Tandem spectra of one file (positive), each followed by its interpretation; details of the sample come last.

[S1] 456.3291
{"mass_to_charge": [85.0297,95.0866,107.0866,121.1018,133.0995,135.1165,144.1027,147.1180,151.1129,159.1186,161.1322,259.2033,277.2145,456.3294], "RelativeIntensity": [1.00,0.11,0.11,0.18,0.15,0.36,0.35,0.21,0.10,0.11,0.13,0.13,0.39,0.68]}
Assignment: [M+H]+ of CAR 18:2;O2, C25H45NO6 (rule-based lipid annotation). RT = 5.7 min.
Annotated peaks: 456.3294 precursor; 161.1322 C12H17+; 151.1129 C10H15O+; 147.1180 C11H15+; 144.1027 C7H14NO2+; 135.1165 C10H15+; 121.1018 C9H13+; 107.0866 C8H11+; 95.0866 C7H11+

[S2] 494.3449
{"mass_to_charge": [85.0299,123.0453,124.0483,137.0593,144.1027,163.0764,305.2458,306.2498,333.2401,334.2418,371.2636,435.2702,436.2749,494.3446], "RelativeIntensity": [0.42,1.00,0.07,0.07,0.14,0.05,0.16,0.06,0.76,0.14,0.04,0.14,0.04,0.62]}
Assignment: Lipid: CAR 21:4;O2 (C28H47NO6, [M+H]+). The places of the oxygens and of any double bond are not determined. RT = 5.8 min.
Annotated peaks: 494.3446 precursor; 163.0764 C10H11O2+; 144.1027 C7H14NO2+; 137.0593 C8H9O2+; 123.0453 C7H7O2+

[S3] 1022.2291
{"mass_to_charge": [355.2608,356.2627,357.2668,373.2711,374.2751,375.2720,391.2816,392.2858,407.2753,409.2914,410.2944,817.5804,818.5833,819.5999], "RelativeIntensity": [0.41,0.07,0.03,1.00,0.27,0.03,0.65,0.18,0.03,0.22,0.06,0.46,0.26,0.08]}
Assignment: Not annotated. RT = 5.0 min

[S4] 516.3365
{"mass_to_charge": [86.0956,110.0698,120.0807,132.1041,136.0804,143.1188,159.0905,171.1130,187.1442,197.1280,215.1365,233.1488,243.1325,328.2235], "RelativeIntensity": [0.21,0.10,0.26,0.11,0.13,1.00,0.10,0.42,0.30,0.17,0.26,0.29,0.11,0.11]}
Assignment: C24H46N5O7+; most likely C24H45N5O7 as [M+H]+. No structure assigned. Class: Carboxylic acids and derivatives. RT = 4.0 min.
Annotated peaks: 328.2235 C16H30N3O4+ (C8H16N2O3 lost); 243.1325 C9H17N5O3+•; 187.1442 C9H19N2O2+; 171.1130 C8H15N2O2+; 143.1188 C7H15N2O+; 120.0807 C8H10N+

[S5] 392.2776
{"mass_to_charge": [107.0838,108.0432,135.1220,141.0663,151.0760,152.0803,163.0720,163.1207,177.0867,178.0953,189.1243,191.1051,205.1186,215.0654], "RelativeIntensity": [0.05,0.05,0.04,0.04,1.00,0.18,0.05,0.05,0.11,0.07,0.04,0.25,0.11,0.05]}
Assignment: The ion is C23H38NO4+. RT = 7.0 min.
Annotated peaks: 151.0760 C9H11O2+

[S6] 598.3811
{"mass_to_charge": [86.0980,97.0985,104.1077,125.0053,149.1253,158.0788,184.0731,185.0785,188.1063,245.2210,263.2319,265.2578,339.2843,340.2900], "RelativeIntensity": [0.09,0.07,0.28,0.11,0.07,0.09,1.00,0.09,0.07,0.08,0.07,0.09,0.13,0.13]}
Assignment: [M+H]+ of LPC 24:5, C32H56NO7P (rule-based lipid annotation). RT = 7.0 min.
Annotated peaks: 184.0731 C5H15NO4P+; 104.1077 C5H14NO+

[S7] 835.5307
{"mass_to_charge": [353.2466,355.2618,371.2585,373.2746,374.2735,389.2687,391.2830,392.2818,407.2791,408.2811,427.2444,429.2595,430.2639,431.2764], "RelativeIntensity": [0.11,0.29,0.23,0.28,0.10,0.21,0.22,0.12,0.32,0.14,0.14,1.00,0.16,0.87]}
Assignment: The ion is C48H76NaO10+. Class: Steroids and steroid derivatives. RT = 5.1 min.
Annotated peaks: 429.2595 C33H33+; 391.2830 C22H40NaO4+; 373.2746 C24H37O3+; 355.2618 C22H36NaO2+

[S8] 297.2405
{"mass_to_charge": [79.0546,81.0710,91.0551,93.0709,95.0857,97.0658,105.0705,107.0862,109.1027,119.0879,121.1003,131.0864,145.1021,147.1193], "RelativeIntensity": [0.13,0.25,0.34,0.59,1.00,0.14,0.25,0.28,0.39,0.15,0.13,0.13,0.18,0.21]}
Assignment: The ion is C18H33O3+. RT = 5.8 min.
Annotated peaks: 145.1021 C11H13+ (C7H20O3 lost); 131.0864 C10H11+ (C8H22O3 lost); 107.0862 C8H11+ (C10H22O3 lost); 105.0705 C8H9+ (C10H24O3 lost); 97.0658 C6H9O+; 95.0857 C7H11+; 93.0709 C7H9+; 91.0551 C7H7+; 81.0710 C6H9+; 79.0546 C6H7+

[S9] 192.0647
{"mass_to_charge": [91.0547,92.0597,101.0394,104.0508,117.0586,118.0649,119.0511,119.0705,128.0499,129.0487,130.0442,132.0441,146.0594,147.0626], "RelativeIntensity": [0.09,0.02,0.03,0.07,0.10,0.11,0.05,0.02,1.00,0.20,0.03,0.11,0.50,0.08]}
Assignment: The ion is C10H10NO3+. Another ion of the same compound would help confirm this. RT = 3.2 min.
Annotated peaks: 132.0441 C8H6NO+ (C2H4O2 lost); 128.0499 C9H6N+ (CH2O2 + H2O lost); 118.0649 C8H8N+ (C2H2O3 lost); 117.0586 C8H7N+•; 91.0547 C7H7+ (C3H3NO3 lost)

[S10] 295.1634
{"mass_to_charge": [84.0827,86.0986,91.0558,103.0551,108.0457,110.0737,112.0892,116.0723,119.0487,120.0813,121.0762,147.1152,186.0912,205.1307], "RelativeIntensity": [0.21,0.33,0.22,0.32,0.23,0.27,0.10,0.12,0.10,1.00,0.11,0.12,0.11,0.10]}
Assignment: C15H23N2O4+; most likely C15H22N2O4 as [M+H]+. No structure assigned. RT = 2.7 min.
Annotated peaks: 186.0912 C12H12NO+ (C3H11NO3 lost); 121.0762 C7H9N2+ (C8H14O4 lost); 120.0813 C8H10N+ (C7H13NO4 lost); 119.0487 C8H7O+ (C7H16N2O3 lost); 103.0551 C8H7+ (C7H16N2O4 lost)

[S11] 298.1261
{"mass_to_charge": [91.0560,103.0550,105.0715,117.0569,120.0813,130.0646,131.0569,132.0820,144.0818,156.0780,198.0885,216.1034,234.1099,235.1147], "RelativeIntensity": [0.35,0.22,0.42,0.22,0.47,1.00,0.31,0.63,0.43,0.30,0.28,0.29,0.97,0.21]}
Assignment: C14H20NO6+; most likely C14H19NO6 as [M+H]+. No structure assigned. RT = 1.0 min.
Candidates for C14H19NO6 [M+H]+, with the chance of each: 0.28 O=C(O)C(Cc1ccccc1)NCC1(O)OCC(O)C1O; 0.05 O=CC(NC(Cc1ccccc1)C(=O)O)C(O)C(O)CO (in silico); 0.03 O=C(O)C(Cc1ccccc1)N=CC(O)C(O)C(O)CO (in silico); 0.64 other
Annotated peaks: 216.1034 C13H14NO2+ (CH6O4 lost); 198.0885 C10H14O4+•; 144.0818 C10H10N+ (C4H10O6 lost); 132.0820 C9H10N+ (C5H10O6 lost); 130.0646 C9H8N+ (C5H12O6 lost); 120.0813 C8H10N+ (C6H10O6 lost); 117.0569 C8H7N+•; 103.0550 C8H7+ (C6H13NO6 lost)

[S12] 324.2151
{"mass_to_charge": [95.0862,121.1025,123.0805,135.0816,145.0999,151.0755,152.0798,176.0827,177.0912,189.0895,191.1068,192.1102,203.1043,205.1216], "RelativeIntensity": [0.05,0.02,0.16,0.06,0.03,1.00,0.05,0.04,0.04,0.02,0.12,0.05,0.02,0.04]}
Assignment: The ion is C18H30NO4+. RT = 5.8 min.
Annotated peaks: 191.1068 C12H15O2+ (C6H15NO2 lost); 177.0912 C11H13O2+ (C7H17NO2 lost); 151.0755 C9H11O2+ (C9H19NO2 lost); 135.0816 C9H11O+ (C9H19NO3 lost); 123.0805 C8H11O+; 95.0862 C7H11+

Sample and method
Source: Mus musculus
Instrument: maXis 4G
Material: caecum
Extract: methanol-water (7:3)
Treatment: vehicle
Title: Bile acids gavage experiment
Repository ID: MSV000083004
